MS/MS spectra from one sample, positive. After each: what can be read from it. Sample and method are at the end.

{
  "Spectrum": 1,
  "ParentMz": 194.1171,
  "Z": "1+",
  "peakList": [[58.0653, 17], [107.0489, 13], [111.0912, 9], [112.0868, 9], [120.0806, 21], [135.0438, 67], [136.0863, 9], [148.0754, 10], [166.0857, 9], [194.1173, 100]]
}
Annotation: Ion formula C11H16NO2+; adduct and structure open. Estimated probability 1.00. Elutes at 3.7 min.
Fragment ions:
- 58.0653: C3H8N+ (C8H8O2 lost)
- 107.0489: C7H7O+ (C4H9NO lost)
- 120.0806: C8H10N+ (C3H6O2 lost)
- 135.0438: C8H7O2+ (C3H9N lost)
- 148.0754: C9H10NO+ (C2H6O lost)
- 166.0857: C9H12NO2+ (C2H4 lost)
- 194.1173: C11H16NO2+ precursor

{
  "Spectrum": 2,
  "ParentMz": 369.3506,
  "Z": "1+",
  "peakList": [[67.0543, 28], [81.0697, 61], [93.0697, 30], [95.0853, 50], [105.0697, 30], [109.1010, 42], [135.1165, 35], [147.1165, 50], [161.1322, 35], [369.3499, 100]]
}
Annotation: Ion formula C27H45+; adduct and structure open. Class: Steroids and steroid derivatives. Estimated probability 1.00. Elutes at 3.7 min.
Fragment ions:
- 67.0543: C5H7+
- 81.0697: C6H9+
- 93.0697: C7H9+
- 95.0853: C7H11+
- 105.0697: C8H9+
- 109.1010: C8H13+
- 135.1165: C10H15+
- 147.1165: C11H15+
- 161.1322: C12H17+
- 369.3499: C27H45+ precursor

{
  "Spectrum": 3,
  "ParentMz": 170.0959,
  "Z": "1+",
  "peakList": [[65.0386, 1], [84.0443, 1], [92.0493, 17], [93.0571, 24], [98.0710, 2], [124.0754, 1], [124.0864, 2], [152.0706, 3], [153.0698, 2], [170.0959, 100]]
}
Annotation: Ion formula C12H12N+; adduct and structure open. Class: Benzene and substituted derivatives. Estimated probability 1.00. Elutes at 3.7 min.
Fragment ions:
- 65.0386: C5H5+ (C7H7N lost)
- 92.0493: C6H6N+ (C6H6 lost)
- 93.0571: C6H7N+•
- 153.0698: C12H9+ (NH3 lost)
- 170.0959: C12H12N+ precursor

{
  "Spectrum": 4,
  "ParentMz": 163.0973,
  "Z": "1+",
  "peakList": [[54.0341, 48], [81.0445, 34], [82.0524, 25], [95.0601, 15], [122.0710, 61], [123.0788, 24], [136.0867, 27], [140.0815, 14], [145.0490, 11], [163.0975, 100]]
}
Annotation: Ion formula C8H11N4+; adduct and structure open. Estimated probability 1.00. Elutes at 3.8 min.
Fragment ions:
- 54.0341: C3H4N+ (C5H7N3 lost)
- 81.0445: C4H5N2+ (C4H6N2 lost)
- 95.0601: C5H7N2+ (C3H4N2 lost)
- 122.0710: C6H8N3+ (C2H3N lost)
- 123.0788: C6H9N3+•
- 136.0867: C7H10N3+ (HCN lost)
- 163.0975: C8H11N4+ precursor

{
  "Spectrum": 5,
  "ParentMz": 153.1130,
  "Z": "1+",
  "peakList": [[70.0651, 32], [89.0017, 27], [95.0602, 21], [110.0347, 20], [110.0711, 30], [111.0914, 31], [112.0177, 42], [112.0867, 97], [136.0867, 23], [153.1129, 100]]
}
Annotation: Ion formula C7H13N4+; adduct and structure open. Estimated probability 1.00. Elutes at 3.8 min.
Fragment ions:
- 70.0651: C4H8N+ (C3H5N3 lost)
- 95.0602: C5H7N2+ (C2H6N2 lost)
- 110.0711: C5H8N3+ (C2H5N lost)
- 111.0914: C6H11N2+ (CH2N2 lost)
- 112.0867: C5H10N3+ (C2H3N lost)
- 136.0867: C7H10N3+ (NH3 lost)
- 153.1129: C7H13N4+ precursor

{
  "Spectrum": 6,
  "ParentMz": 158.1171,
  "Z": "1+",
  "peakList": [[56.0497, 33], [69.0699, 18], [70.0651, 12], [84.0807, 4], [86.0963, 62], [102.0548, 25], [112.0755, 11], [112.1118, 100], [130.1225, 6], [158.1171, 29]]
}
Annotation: C8H16NO2+; most likely C8H15NO2 as [M+H]+. No structure assigned. Class: Carboxylic acids and derivatives. Estimated probability 0.88. Elutes at 3.8 min.
Fragment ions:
- 56.0497: C3H6N+ (C5H10O2 lost)
- 69.0699: C5H9+ (C3H7NO2 lost)
- 70.0651: C4H8N+ (C4H8O2 lost)
- 84.0807: C5H10N+ (C3H6O2 lost)
- 86.0963: C5H12N+ (C3H4O2 lost)
- 102.0548: C4H8NO2+ (C4H8 lost)
- 112.0755: C6H10NO+ (C2H6O lost)
- 112.1118: C7H14N+ (CH2O2 lost)
- 130.1225: C7H16NO+ (CO lost)
- 158.1171: C8H16NO2+ precursor
Possible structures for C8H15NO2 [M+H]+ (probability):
- 0.13 2-(ethenylamino)-4-methylpentanoic acid, C=CNC(CC(C)C)C(=O)O
- 0.04 2-methyl-4-(2-methylpropyl)-1,3-oxazolidin-5-one, CC(C)CC1NC(C)OC1=O
- 0.83 not listed

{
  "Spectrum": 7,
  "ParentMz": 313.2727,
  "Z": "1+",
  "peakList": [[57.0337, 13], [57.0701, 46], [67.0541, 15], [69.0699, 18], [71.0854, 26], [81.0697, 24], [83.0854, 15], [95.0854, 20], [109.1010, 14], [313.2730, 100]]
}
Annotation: Ion formula C19H37O3+; adduct and structure open. Class: Glycerolipids. Estimated probability 1.00. Elutes at 3.8 min.
Fragment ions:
- 57.0337: C3H5O+
- 57.0701: C4H9+
- 67.0541: C5H7+
- 69.0699: C5H9+
- 71.0854: C5H11+
- 81.0697: C6H9+
- 83.0854: C6H11+
- 95.0854: C7H11+
- 109.1010: C8H13+
- 313.2730: C19H37O3+ precursor

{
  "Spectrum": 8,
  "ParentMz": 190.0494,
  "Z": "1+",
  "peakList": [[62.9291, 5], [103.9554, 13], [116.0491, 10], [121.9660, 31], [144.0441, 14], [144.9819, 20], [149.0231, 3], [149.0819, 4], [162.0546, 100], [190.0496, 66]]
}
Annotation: C10H8NO3+; most likely C10H7NO3 as [M+H]+. No structure assigned. Estimated probability 0.90. Elutes at 3.8 min.
Fragment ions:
- 116.0491: C8H6N+ (C2H2O3 lost)
- 144.0441: C9H6NO+ (CH2O2 lost)
- 162.0546: C9H8NO2+ (CO lost)
- 190.0496: C10H8NO3+ precursor
Possible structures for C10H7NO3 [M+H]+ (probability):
- 0.33 Kynurenic acid, O=C(O)c1cc(=O)c2ccccc2[nH]1
- 0.05 8-hydroxy-2-quinolinecarboxylic acid, O=C(O)c1ccc2cccc(O)c2n1
- 0.05 (4-oxo-1H-quinolin-2-yl) formate, O=COc1cc(=O)c2ccccc2[nH]1
- 0.57 not listed

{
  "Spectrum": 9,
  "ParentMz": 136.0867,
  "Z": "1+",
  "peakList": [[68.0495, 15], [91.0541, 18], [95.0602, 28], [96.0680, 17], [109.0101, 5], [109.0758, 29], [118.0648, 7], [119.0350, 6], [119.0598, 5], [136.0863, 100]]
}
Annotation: Ion formula C7H10N3+; adduct and structure open. Estimated probability 1.00. Elutes at 3.9 min.
Fragment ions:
- 68.0495: C4H6N+ (C3H4N2 lost)
- 95.0602: C5H7N2+ (C2H3N lost)
- 109.0758: C6H9N2+ (HCN lost)
- 119.0598: C7H7N2+ (NH3 lost)
- 136.0863: C7H10N3+ precursor

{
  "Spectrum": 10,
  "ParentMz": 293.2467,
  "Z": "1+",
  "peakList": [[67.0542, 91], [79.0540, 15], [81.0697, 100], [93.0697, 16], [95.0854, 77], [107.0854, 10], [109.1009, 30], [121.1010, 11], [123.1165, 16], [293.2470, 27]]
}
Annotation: Ion formula C19H33O2+; adduct and structure open. Class: Fatty Acyls. Estimated probability 1.00. Elutes at 3.9 min.
Fragment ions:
- 67.0542: C5H7+
- 79.0540: C6H7+
- 81.0697: C6H9+
- 93.0697: C7H9+
- 95.0854: C7H11+ (C12H22O2 lost)
- 107.0854: C8H11+ (C11H22O2 lost)
- 109.1009: C8H13+ (C11H20O2 lost)
- 121.1010: C9H13+ (C10H20O2 lost)
- 123.1165: C9H15+ (C10H18O2 lost)
- 293.2470: C19H33O2+ precursor

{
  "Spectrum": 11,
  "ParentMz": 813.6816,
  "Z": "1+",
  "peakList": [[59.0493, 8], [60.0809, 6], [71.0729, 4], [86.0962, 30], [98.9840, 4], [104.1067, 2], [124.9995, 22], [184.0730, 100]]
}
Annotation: Lipid: SM 42:2;O2 (C47H93N2O6P, [M+H]+). Only the total of carbons and double bonds is known. Elutes at 3.9 min.
Fragment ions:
- 59.0493: C3H7O+
- 60.0809: C3H10N+
- 86.0962: C5H12N+
- 124.9995: C2H6O4P+
- 184.0730: C5H15NO4P+

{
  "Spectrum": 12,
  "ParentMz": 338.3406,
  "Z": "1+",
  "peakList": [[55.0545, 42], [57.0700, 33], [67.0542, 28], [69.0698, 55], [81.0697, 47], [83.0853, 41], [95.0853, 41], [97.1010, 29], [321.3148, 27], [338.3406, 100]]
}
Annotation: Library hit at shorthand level: FA 22:1 amide | C22H43NO | [M+H]+. Elutes at 3.9 min.
Fragment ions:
- 55.0545: C4H7+
- 57.0700: C4H9+
- 67.0542: C5H7+
- 69.0698: C5H9+
- 81.0697: C6H9+
- 83.0853: C6H11+
- 95.0853: C7H11+
- 97.1010: C7H13+
- 321.3148: C22H41O+ (NH3 lost)
- 338.3406: C22H44NO+ precursor

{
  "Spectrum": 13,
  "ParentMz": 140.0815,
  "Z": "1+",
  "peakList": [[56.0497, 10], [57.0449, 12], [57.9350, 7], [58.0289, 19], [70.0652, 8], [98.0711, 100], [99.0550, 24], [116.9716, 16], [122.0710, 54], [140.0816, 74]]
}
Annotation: Ion formula C6H10N3O+; adduct and structure open. Estimated probability 0.99. Elutes at 3.9 min.
Fragment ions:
- 56.0497: C3H6N+ (C3H4N2O lost)
- 57.0449: C2H5N2+ (C4H5NO lost)
- 58.0289: C2H4NO+ (C4H6N2 lost)
- 70.0652: C4H8N+ (C2H2N2O lost)
- 98.0711: C4H8N3+ (C2H2O lost)
- 99.0550: C4H7N2O+ (C2H3N lost)
- 122.0710: C6H8N3+ (H2O lost)
- 140.0816: C6H10N3O+ precursor

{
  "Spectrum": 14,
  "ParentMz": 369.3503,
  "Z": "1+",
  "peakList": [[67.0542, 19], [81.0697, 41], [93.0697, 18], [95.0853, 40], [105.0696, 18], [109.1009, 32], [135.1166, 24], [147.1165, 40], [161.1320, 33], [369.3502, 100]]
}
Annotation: Ion formula C27H45+; adduct and structure open. Estimated probability 1.00. Elutes at 3.9 min.
Fragment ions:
- 67.0542: C5H7+
- 81.0697: C6H9+
- 93.0697: C7H9+
- 95.0853: C7H11+
- 105.0696: C8H9+
- 109.1009: C8H13+
- 135.1166: C10H15+
- 147.1165: C11H15+
- 161.1320: C12H17+
- 369.3502: C27H45+ precursor

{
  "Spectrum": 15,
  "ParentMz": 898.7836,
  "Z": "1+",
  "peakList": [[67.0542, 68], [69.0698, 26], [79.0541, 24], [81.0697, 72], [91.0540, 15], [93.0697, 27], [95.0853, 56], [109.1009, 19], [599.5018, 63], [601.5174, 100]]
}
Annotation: Lipid: TG 54:5 (C57H100O6, [M+NH4]+). Only the total of carbons and double bonds is known. Elutes at 3.9 min.
Fragment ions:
- 67.0542: C5H7+
- 69.0698: C5H9+
- 79.0541: C6H7+
- 81.0697: C6H9+
- 91.0540: C7H7+
- 93.0697: C7H9+
- 95.0853: C7H11+
- 109.1009: C8H13+
- 599.5018: C39H67O4+
- 601.5174: C39H69O4+

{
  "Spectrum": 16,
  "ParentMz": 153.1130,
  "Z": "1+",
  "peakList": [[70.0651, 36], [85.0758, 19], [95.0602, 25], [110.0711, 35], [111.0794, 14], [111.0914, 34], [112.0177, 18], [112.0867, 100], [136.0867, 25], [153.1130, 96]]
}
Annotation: Ion formula C7H13N4+; adduct and structure open. Estimated probability 1.00. Elutes at 4.0 min.
Fragment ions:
- 70.0651: C4H8N+ (C3H5N3 lost)
- 85.0758: C4H9N2+ (C3H4N2 lost)
- 95.0602: C5H7N2+ (C2H6N2 lost)
- 110.0711: C5H8N3+ (C2H5N lost)
- 111.0914: C6H11N2+ (CH2N2 lost)
- 112.0867: C5H10N3+ (C2H3N lost)
- 136.0867: C7H10N3+ (NH3 lost)
- 153.1130: C7H13N4+ precursor

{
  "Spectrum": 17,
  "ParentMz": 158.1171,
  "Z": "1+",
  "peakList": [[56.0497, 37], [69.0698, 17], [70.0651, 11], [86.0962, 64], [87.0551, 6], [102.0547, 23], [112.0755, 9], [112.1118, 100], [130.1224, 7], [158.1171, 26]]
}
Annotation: C8H16NO2+; most likely C8H15NO2 as [M+H]+. No structure assigned. Class: Carboxylic acids and derivatives. Estimated probability 0.88. Elutes at 4.0 min.
Fragment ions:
- 56.0497: C3H6N+ (C5H10O2 lost)
- 69.0698: C5H9+ (C3H7NO2 lost)
- 70.0651: C4H8N+ (C4H8O2 lost)
- 86.0962: C5H12N+ (C3H4O2 lost)
- 102.0547: C4H8NO2+ (C4H8 lost)
- 112.0755: C6H10NO+ (C2H6O lost)
- 112.1118: C7H14N+ (CH2O2 lost)
- 130.1224: C7H16NO+ (CO lost)
- 158.1171: C8H16NO2+ precursor
Possible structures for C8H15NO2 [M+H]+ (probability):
- 0.13 2-(ethenylamino)-4-methylpentanoic acid, C=CNC(CC(C)C)C(=O)O
- 0.04 2-methyl-4-(2-methylpropyl)-1,3-oxazolidin-5-one, CC(C)CC1NC(C)OC1=O
- 0.83 not listed

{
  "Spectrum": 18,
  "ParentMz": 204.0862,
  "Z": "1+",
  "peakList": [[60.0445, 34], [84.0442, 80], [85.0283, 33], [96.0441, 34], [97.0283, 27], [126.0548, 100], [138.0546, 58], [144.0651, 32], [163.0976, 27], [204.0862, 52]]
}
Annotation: Ion formula C8H14NO5+; adduct and structure open. Estimated probability 1.00. Elutes at 4.0 min.
Fragment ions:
- 60.0445: C2H6NO+ (C6H8O4 lost)
- 84.0442: C4H6NO+ (C4H8O4 lost)
- 85.0283: C4H5O2+ (C4H9NO3 lost)
- 96.0441: C5H6NO+ (C3H8O4 lost)
- 97.0283: C5H5O2+ (C3H9NO3 lost)
- 126.0548: C6H8NO2+ (C2H6O3 lost)
- 138.0546: C7H8NO2+ (CH6O3 lost)
- 144.0651: C6H10NO3+ (C2H4O2 lost)
- 204.0862: C8H14NO5+ precursor

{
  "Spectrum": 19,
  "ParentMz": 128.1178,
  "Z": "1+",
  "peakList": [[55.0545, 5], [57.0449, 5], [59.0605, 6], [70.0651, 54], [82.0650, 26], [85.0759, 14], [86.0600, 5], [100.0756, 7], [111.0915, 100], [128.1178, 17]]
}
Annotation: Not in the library, but it fragments like 2-(Piperazin-1-yl)ethanamine (NCCN1CCNCC1) offset by -2.0157 = -H2. (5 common, 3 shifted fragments) Formula C6H13N3, [M+H]+. The formula is firmer than the structure. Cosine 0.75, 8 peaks. Elutes at 4.0 min.
Fragment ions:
- 70.0651: C4H8N+ (C2H6N2 lost)
- 82.0650: C5H8N+ (CH6N2 lost)
- 85.0759: C4H9N2+ (C2H5N lost)
- 111.0915: C6H11N2+ (NH3 lost)
- 128.1178: C6H14N3+ precursor

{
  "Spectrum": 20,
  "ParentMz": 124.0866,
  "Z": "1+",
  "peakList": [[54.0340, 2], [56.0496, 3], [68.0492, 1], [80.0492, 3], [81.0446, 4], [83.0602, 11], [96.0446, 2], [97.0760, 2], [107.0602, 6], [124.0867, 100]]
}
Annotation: Ion formula C6H10N3+; adduct and structure open. Estimated probability 1.00. Elutes at 4.0 min.
Fragment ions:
- 54.0340: C3H4N+ (C3H6N2 lost)
- 56.0496: C3H6N+ (C3H4N2 lost)
- 68.0492: C4H6N+ (C2H4N2 lost)
- 80.0492: C5H6N+ (CH4N2 lost)
- 81.0446: C4H5N2+ (C2H5N lost)
- 83.0602: C4H7N2+ (C2H3N lost)
- 97.0760: C5H9N2+ (HCN lost)
- 107.0602: C6H7N2+ (NH3 lost)
- 124.0867: C6H10N3+ precursor

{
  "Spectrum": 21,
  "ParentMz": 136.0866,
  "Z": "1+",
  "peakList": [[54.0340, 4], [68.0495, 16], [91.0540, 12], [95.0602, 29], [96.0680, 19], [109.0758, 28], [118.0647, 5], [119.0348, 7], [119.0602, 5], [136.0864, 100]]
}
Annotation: Ion formula C7H10N3+; adduct and structure open. Estimated probability 1.00. Elutes at 4.1 min.
Fragment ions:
- 54.0340: C3H4N+ (C4H6N2 lost)
- 68.0495: C4H6N+ (C3H4N2 lost)
- 95.0602: C5H7N2+ (C2H3N lost)
- 109.0758: C6H9N2+ (HCN lost)
- 119.0602: C7H7N2+ (NH3 lost)
- 136.0864: C7H10N3+ precursor

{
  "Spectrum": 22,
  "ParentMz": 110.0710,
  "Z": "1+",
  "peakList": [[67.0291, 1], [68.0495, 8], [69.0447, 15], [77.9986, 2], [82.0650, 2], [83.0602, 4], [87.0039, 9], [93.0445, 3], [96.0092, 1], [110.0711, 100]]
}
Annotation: Ion formula C5H8N3+; adduct and structure open. Estimated probability 1.00. Elutes at 4.1 min.
Fragment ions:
- 67.0291: C3H3N2+ (C2H5N lost)
- 68.0495: C4H6N+ (CH2N2 lost)
- 69.0447: C3H5N2+ (C2H3N lost)
- 83.0602: C4H7N2+ (HCN lost)
- 93.0445: C5H5N2+ (NH3 lost)
- 110.0711: C5H8N3+ precursor

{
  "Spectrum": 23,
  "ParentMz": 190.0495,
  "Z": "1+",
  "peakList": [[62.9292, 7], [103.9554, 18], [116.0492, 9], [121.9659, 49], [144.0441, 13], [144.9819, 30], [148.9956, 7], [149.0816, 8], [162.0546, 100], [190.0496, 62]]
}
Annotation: C10H8NO3+; most likely C10H7NO3 as [M+H]+. No structure assigned. Estimated probability 0.97. Elutes at 4.1 min.
Fragment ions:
- 116.0492: C8H6N+ (C2H2O3 lost)
- 144.0441: C9H6NO+ (CH2O2 lost)
- 162.0546: C9H8NO2+ (CO lost)
- 190.0496: C10H8NO3+ precursor
Possible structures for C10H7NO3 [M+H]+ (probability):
- 0.26 Kynurenic acid, O=C(O)c1cc(=O)c2ccccc2[nH]1
- 0.13 8-hydroxy-2-quinolinecarboxylic acid, O=C(O)c1ccc2cccc(O)c2n1
- 0.61 not listed

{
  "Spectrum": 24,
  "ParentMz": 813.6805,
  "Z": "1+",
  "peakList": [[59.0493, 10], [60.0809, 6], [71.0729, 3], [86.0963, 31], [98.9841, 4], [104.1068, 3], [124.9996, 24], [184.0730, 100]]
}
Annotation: Level 3: SM 42:2;O2 | C47H93N2O6P | [M+H]+. Sum composition; the individual chains are not resolved. Elutes at 4.1 min.
Fragment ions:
- 59.0493: C3H7O+
- 60.0809: C3H10N+
- 86.0963: C5H12N+
- 124.9996: C2H6O4P+
- 184.0730: C5H15NO4P+

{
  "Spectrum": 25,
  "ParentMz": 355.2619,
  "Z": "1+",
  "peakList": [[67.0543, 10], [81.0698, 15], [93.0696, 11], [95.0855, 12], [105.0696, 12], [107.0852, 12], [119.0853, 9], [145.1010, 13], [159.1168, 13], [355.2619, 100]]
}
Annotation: Ion formula C24H35O2+; adduct and structure open. Estimated probability 1.00. Elutes at 4.1 min.
Fragment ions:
- 67.0543: C5H7+
- 81.0698: C6H9+
- 93.0696: C7H9+
- 95.0855: C7H11+
- 105.0696: C8H9+
- 107.0852: C8H11+
- 119.0853: C9H11+
- 145.1010: C11H13+
- 159.1168: C12H15+ (C12H20O2 lost)
- 355.2619: C24H35O2+ precursor

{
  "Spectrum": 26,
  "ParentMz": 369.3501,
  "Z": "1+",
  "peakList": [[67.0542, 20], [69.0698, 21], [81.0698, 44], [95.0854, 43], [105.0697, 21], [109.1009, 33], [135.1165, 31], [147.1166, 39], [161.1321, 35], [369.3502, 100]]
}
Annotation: Ion formula C27H45+; adduct and structure open. Class: Steroids and steroid derivatives. Estimated probability 1.00. Elutes at 4.1 min.
Fragment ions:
- 67.0542: C5H7+
- 69.0698: C5H9+
- 81.0698: C6H9+
- 95.0854: C7H11+
- 105.0697: C8H9+
- 109.1009: C8H13+
- 135.1165: C10H15+
- 147.1166: C11H15+
- 161.1321: C12H17+
- 369.3502: C27H45+ precursor

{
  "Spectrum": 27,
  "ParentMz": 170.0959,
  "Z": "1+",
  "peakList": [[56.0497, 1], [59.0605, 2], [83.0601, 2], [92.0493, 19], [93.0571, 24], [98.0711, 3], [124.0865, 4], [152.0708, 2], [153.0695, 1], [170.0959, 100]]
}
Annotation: Ion formula C12H12N+; adduct and structure open. Class: Benzene and substituted derivatives. Estimated probability 1.00. Elutes at 4.1 min.
Fragment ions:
- 56.0497: C3H6N+ (C9H6 lost)
- 92.0493: C6H6N+ (C6H6 lost)
- 93.0571: C6H7N+•
- 153.0695: C12H9+ (NH3 lost)
- 170.0959: C12H12N+ precursor

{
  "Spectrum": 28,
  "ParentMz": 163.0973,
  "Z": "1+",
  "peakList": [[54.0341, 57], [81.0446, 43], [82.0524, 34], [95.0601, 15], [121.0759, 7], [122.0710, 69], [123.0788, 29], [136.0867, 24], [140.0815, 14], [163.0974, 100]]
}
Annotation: Ion formula C8H11N4+; adduct and structure open. Estimated probability 1.00. Elutes at 4.1 min.
Fragment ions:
- 54.0341: C3H4N+ (C5H7N3 lost)
- 81.0446: C4H5N2+ (C4H6N2 lost)
- 95.0601: C5H7N2+ (C3H4N2 lost)
- 121.0759: C7H9N2+ (CH2N2 lost)
- 122.0710: C6H8N3+ (C2H3N lost)
- 123.0788: C6H9N3+•
- 136.0867: C7H10N3+ (HCN lost)
- 163.0974: C8H11N4+ precursor

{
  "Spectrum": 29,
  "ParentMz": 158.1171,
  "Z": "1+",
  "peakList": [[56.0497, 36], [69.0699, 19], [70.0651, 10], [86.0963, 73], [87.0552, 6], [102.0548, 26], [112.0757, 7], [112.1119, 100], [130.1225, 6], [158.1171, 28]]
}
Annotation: C8H16NO2+; most likely C8H15NO2 as [M+H]+. No structure assigned. Class: Carboxylic acids and derivatives. Estimated probability 0.88. Elutes at 4.2 min.
Fragment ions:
- 56.0497: C3H6N+ (C5H10O2 lost)
- 69.0699: C5H9+ (C3H7NO2 lost)
- 70.0651: C4H8N+ (C4H8O2 lost)
- 86.0963: C5H12N+ (C3H4O2 lost)
- 102.0548: C4H8NO2+ (C4H8 lost)
- 112.0757: C6H10NO+ (C2H6O lost)
- 112.1119: C7H14N+ (CH2O2 lost)
- 130.1225: C7H16NO+ (CO lost)
- 158.1171: C8H16NO2+ precursor
Possible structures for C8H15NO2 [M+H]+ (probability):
- 0.13 2-(ethenylamino)-4-methylpentanoic acid, C=CNC(CC(C)C)C(=O)O
- 0.04 2-methyl-4-(2-methylpropyl)-1,3-oxazolidin-5-one, CC(C)CC1NC(C)OC1=O
- 0.83 not listed

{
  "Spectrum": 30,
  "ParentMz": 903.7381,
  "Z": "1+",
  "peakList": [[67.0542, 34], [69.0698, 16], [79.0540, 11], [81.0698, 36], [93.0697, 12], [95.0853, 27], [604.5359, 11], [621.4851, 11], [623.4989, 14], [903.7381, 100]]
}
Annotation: C57H100NaO6+; most likely C57H100O6 as [M+Na]+. No structure assigned. Class: Glycerolipids. Estimated probability 0.92. Elutes at 4.2 min.
Fragment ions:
- 67.0542: C5H7+
- 69.0698: C5H9+
- 79.0540: C6H7+
- 81.0698: C6H9+
- 93.0697: C7H9+
- 95.0853: C7H11+
- 623.4989: C39H68NaO4+
- 903.7381: C57H100NaO6+ precursor

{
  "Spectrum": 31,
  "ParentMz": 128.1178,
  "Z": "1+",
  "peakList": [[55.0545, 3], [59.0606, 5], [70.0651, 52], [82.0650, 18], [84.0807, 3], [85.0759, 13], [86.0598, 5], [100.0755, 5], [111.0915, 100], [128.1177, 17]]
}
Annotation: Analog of 2-(Piperazin-1-yl)ethanamine (NCCN1CCNCC1); mass difference -2.0157, -H2. (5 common, 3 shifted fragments) Formula C6H13N3, [M+H]+. The link is tentative. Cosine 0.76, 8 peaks. Elutes at 4.2 min.
Fragment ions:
- 70.0651: C4H8N+ (C2H6N2 lost)
- 82.0650: C5H8N+ (CH6N2 lost)
- 84.0807: C5H10N+ (CH4N2 lost)
- 85.0759: C4H9N2+ (C2H5N lost)
- 111.0915: C6H11N2+ (NH3 lost)
- 128.1177: C6H14N3+ precursor

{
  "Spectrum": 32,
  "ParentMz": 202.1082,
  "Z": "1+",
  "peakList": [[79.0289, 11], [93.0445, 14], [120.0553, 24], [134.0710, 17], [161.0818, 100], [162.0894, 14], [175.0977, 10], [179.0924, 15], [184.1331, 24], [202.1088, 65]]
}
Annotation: Ion formula C10H12N5+; adduct and structure open. Estimated probability 0.99. Elutes at 4.2 min.
Fragment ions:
- 79.0289: C4H3N2+ (C6H9N3 lost)
- 93.0445: C5H5N2+ (C5H7N3 lost)
- 120.0553: C6H6N3+ (C4H6N2 lost)
- 134.0710: C7H8N3+ (C3H4N2 lost)
- 161.0818: C8H9N4+ (C2H3N lost)
- 162.0894: C8H10N4+•
- 175.0977: C9H11N4+ (HCN lost)
- 202.1088: C10H12N5+ precursor

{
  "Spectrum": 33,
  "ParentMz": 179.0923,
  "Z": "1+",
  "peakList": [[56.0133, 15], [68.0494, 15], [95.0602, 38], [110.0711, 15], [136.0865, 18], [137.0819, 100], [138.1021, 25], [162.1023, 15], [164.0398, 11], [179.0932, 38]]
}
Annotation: Ion formula C8H11N4O+; adduct and structure open. Estimated probability 0.97. Elutes at 4.2 min.
Fragment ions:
- 56.0133: C2H2NO+ (C6H9N3 lost)
- 68.0494: C4H6N+ (C4H5N3O lost)
- 95.0602: C5H7N2+ (C3H4N2O lost)
- 110.0711: C5H8N3+ (C3H3NO lost)
- 136.0865: C7H10N3+ (HNCO lost)
- 137.0819: C6H9N4+ (C2H2O lost)
- 179.0932: C8H11N4O+ precursor

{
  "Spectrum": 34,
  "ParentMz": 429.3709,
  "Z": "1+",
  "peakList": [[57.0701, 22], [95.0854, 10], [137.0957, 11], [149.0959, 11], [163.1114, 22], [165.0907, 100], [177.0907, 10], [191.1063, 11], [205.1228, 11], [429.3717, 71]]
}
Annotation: Ion formula C29H49O2+; adduct and structure open. Class: Prenol lipids. Estimated probability 0.98. Elutes at 4.2 min.
Fragment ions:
- 57.0701: C4H9+
- 95.0854: C7H11+
- 137.0957: C9H13O+
- 149.0959: C10H13O+
- 163.1114: C11H15O+
- 165.0907: C10H13O2+
- 177.0907: C11H13O2+
- 191.1063: C12H15O2+
- 205.1228: C13H17O2+
- 429.3717: C29H49O2+ precursor
Possible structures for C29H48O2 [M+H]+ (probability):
- 0.26 Cc1c(C)c2c(c(C)c1O)CCC(C)(C=CCC(C)CCCC(C)CCCC(C)C)O2
- 0.74 not listed

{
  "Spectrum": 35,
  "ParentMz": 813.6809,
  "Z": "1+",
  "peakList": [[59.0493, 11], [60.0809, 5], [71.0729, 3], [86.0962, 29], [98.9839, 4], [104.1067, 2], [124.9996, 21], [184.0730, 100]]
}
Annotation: SM 42:2;O2, C47H93N2O6P, [M+H]+; sphingomyelin by its class-specific fragments. Elutes at 4.3 min.
Fragment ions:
- 59.0493: C3H7O+
- 60.0809: C3H10N+
- 86.0962: C5H12N+
- 124.9996: C2H6O4P+
- 184.0730: C5H15NO4P+

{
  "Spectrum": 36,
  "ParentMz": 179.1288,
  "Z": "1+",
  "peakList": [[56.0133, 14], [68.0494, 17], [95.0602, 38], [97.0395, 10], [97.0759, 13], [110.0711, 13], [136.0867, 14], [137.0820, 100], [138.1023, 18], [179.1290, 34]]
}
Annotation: Ion formula C9H15N4+; adduct and structure open. Estimated probability 1.00. Elutes at 4.3 min.
Fragment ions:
- 68.0494: C4H6N+ (C5H9N3 lost)
- 95.0602: C5H7N2+ (C4H8N2 lost)
- 97.0759: C5H9N2+ (C4H6N2 lost)
- 110.0711: C5H8N3+ (C4H7N lost)
- 136.0867: C7H10N3+ (C2H5N lost)
- 137.0820: C6H9N4+ (C3H6 lost)
- 138.1023: C7H12N3+ (C2H3N lost)
- 179.1290: C9H15N4+ precursor

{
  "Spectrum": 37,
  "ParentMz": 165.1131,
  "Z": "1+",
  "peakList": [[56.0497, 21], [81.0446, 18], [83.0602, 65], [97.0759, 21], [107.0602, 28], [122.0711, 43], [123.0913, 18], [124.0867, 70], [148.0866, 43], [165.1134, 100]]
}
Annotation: Ion formula C8H13N4+; adduct and structure open. Estimated probability 1.00. Elutes at 4.3 min.
Fragment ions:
- 56.0497: C3H6N+ (C5H7N3 lost)
- 81.0446: C4H5N2+ (C4H8N2 lost)
- 83.0602: C4H7N2+ (C4H6N2 lost)
- 97.0759: C5H9N2+ (C3H4N2 lost)
- 107.0602: C6H7N2+ (C2H6N2 lost)
- 122.0711: C6H8N3+ (C2H5N lost)
- 123.0913: C7H11N2+ (CH2N2 lost)
- 124.0867: C6H10N3+ (C2H3N lost)
- 148.0866: C8H10N3+ (NH3 lost)
- 165.1134: C8H13N4+ precursor

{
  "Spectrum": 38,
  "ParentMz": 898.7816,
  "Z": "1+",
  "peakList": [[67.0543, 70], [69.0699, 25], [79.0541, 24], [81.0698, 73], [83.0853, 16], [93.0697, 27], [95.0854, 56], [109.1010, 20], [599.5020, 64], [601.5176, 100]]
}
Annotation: [M+NH4]+ of TG 54:5, C57H100O6 (rule-based lipid annotation). Elutes at 4.3 min.
Fragment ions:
- 67.0543: C5H7+
- 69.0699: C5H9+
- 79.0541: C6H7+
- 81.0698: C6H9+
- 83.0853: C6H11+
- 93.0697: C7H9+
- 95.0854: C7H11+
- 109.1010: C8H13+
- 599.5020: C39H67O4+
- 601.5176: C39H69O4+

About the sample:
Organism or sample type: Mus musculus
Instrument: Q Exactive
Study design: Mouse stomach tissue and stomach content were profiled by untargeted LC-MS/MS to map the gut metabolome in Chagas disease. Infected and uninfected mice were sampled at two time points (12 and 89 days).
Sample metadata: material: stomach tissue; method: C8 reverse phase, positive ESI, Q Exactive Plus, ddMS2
Data set: Mice GIMap Stomach Positive
